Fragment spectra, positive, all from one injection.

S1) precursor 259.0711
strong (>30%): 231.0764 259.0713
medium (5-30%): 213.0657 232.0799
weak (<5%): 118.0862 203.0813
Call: Likely formula C13H10N2O4 ([M+H]+, ion C13H11N2O4+). Observed at 2.7 min.
Peak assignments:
- m/z 213.0657 C12H9N2O2+
- m/z 231.0764 C12H11N2O3+
- m/z 259.0713 precursor

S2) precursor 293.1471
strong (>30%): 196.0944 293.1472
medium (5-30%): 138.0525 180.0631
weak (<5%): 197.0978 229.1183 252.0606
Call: Likely formula C13H22N2O4 ([M+Na]+, ion C13H22N2NaO4+). Class: Carboxylic acids and derivatives. This ion alone may not settle the call. Observed at 2.7 min.
Peak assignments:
- m/z 138.0525 C5H9NNaO2+
- m/z 180.0631 C7H11NNaO3+
- m/z 196.0944 C8H15NNaO3+
- m/z 229.1183 C10H17N2O4+
- m/z 293.1472 precursor

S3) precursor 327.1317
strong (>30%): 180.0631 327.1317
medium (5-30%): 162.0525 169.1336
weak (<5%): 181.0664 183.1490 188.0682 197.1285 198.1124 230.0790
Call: Likely formula C16H20N2O4 ([M+Na]+, ion C16H20N2NaO4+). Observed at 3.2 min.
Peak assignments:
- m/z 162.0525 C7H9NNaO2+
- m/z 169.1336 C9H17N2O+
- m/z 180.0631 C7H11NNaO3+
- m/z 188.0682 C9H11NNaO2+
- m/z 197.1285 C10H17N2O2+
- m/z 198.1124 C10H16NO3+
- m/z 230.0790 C11H13NNaO3+
- m/z 327.1317 precursor

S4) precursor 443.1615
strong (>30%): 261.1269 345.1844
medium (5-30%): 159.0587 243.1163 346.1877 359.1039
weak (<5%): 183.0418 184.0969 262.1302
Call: Likely formula C16H31N2O8PS ([M+H]+, ion C16H32N2O8PS+). Class: Carboxylic acids and derivatives. Observed at 3.4 min.
Peak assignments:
- m/z 159.0587 C6H11N2OS+
- m/z 184.0969 C9H14NO3+
- m/z 243.1163 C11H19N2O2S+
- m/z 261.1269 C11H21N2O3S+
- m/z 345.1844 C16H29N2O4S+
- m/z 359.1039 C11H24N2O7PS+
Possible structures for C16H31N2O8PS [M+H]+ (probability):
- CCCCC(=O)SCCNC(=O)CCNC(=O)C(O)C(C)(C)COP(=O)(O)O (in silico) (0.13)
- CC(C)CC(=O)SCCNC(=O)CCNC(=O)C(O)C(C)(C)COP(=O)(O)O (in silico) (0.06)
- none of these (0.81)

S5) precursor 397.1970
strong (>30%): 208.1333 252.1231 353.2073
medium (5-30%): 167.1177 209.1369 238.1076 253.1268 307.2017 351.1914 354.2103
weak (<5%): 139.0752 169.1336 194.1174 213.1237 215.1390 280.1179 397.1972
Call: Likely formula C19H28N2O7 ([M+H]+, ion C19H29N2O7+). Class: Carboxylic acids and derivatives. Observed at 3.9 min.
Peak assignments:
- m/z 167.1177 C9H15N2O+
- m/z 169.1336 C9H17N2O+
- m/z 194.1174 C11H16NO2+
- m/z 208.1333 C12H18NO2+
- m/z 213.1237 C10H17N2O3+
- m/z 215.1390 C10H19N2O3+
- m/z 238.1076 C12H16NO4+
- m/z 252.1231 C13H18NO4+
- m/z 307.2017 C17H27N2O3+
- m/z 351.1914 C18H27N2O5+
- m/z 353.2073 C18H29N2O5+
- m/z 397.1972 precursor

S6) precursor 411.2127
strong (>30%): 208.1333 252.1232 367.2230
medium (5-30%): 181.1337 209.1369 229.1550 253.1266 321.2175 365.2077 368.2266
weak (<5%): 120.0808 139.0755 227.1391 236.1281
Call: Likely formula C20H30N2O7 ([M+H]+, ion C20H31N2O7+). Class: Carboxylic acids and derivatives. Observed at 4.4 min.
Peak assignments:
- m/z 181.1337 C10H17N2O+
- m/z 208.1333 C12H18NO2+
- m/z 229.1550 C11H21N2O3+
- m/z 252.1232 C13H18NO4+
- m/z 321.2175 C18H29N2O3+
- m/z 365.2077 C19H29N2O5+
- m/z 367.2230 C19H31N2O5+

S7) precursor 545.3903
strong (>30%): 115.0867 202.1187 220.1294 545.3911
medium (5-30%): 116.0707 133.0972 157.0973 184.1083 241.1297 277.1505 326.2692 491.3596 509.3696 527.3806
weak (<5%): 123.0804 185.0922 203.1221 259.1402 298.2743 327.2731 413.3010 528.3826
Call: Likely formula C27H52N4O7 ([M+H]+, ion C27H53N4O7+). Class: Polypeptides. Observed at 6.3 min.
Peak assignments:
- m/z 115.0867 C5H11N2O+
- m/z 116.0707 C5H10NO2+
- m/z 123.0804 C8H11O+
- m/z 133.0972 C5H13N2O2+
- m/z 157.0973 C7H13N2O2+
- m/z 184.1083 C8H14N3O2+
- m/z 185.0922 C8H13N2O3+
- m/z 202.1187 C8H16N3O3+
- m/z 220.1294 C8H18N3O4+
- m/z 241.1297 C10H17N4O3+
- m/z 277.1505 C10H21N4O5+
- m/z 298.2743 C18H36NO2+
- m/z 326.2692 C19H36NO3+
- m/z 413.3010 C22H41N2O5+
- m/z 491.3596 C27H47N4O4+
- m/z 509.3696 C27H49N4O5+
- m/z 527.3806 C27H51N4O6+
- m/z 545.3911 precursor
Possible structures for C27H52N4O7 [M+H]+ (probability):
- CC(C)CCCCCCCCCCCC(O)CC(=O)NCC(=O)NC(CO)C(=O)NC(CCCN)C(=O)O (0.16)
- CCCCCCCCCCCCCCC(O)CC(=O)NCC(=O)NC(CO)C(=O)NC(CCCN)C(=O)O (in silico) (0.11)
- none of these (0.73)

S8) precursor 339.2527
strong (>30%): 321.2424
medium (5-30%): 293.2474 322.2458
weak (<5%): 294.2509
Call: Likely formula C20H34O4 ([M+H]+, ion C20H35O4+). Observed at 7.6 min.
Peak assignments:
- m/z 293.2474 C19H33O2+
- m/z 321.2424 C20H33O3+
Possible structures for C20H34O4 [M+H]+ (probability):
- 3-(1-hydroxydodecylidene)-6-propyloxane-2,4-dione, CCCCCCCCCCCC(O)=C1C(=O)CC(CCC)OC1=O (0.21)
- CCCCCCCCCCCCCC(=O)C1=C(O)CCC(O)C1=O (in silico) (0.13)
- 3-(1-hydroxybutylidene)-6-undecyloxane-2,4-dione, CCCCCCCCCCCC1CC(=O)C(=C(O)CCC)C(=O)O1 (0.07)
- none of these (0.59)

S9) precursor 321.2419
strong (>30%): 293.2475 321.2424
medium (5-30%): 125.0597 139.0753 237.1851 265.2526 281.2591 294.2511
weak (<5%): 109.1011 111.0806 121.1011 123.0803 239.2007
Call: Composition C20H33O3+; not identified further. Observed at 7.6 min.
Peak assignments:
- m/z 111.0806 C7H11O+
- m/z 121.1011 C9H13+
- m/z 125.0597 C7H9O2+
- m/z 139.0753 C8H11O2+
- m/z 237.1851 C15H25O2+
- m/z 265.2526 C18H33O+
- m/z 293.2475 C19H33O2+
- m/z 321.2424 precursor

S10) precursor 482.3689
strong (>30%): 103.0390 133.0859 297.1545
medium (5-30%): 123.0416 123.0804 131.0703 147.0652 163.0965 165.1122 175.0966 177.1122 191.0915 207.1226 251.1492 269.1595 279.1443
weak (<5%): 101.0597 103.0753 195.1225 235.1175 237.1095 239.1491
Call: Likely formula C24H48O8 ([M+NH4]+, ion C24H52NO8+). Observed at 7.8 min.
Peak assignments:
- m/z 101.0597 C5H9O2+
- m/z 103.0390 C4H7O3+
- m/z 103.0753 C5H11O2+
- m/z 123.0804 C8H11O+
- m/z 131.0703 C6H11O3+
- m/z 133.0859 C6H13O3+
- m/z 147.0652 C6H11O4+
- m/z 163.0965 C7H15O4+
- m/z 165.1122 C7H17O4+
- m/z 175.0966 C8H15O4+
- m/z 177.1122 C8H17O4+
- m/z 191.0915 C8H15O5+
- m/z 195.1225 C8H19O5+
- m/z 207.1226 C9H19O5+
- m/z 235.1175 C10H19O6+
- m/z 239.1491 C10H23O6+
- m/z 251.1492 C11H23O6+
- m/z 269.1595 C11H25O7+
- m/z 297.1545 C12H25O8+

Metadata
Organism or sample type: Chitinophaga sp. OK723
MS platform: Q Exactive
Strain: Chitinophaga sp. OK723
Material: culture supernatant
Medium: R2A
Method: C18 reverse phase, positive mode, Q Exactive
Extract: methanol-water (1:1)
Title: Populus trees 153 microbial isolates
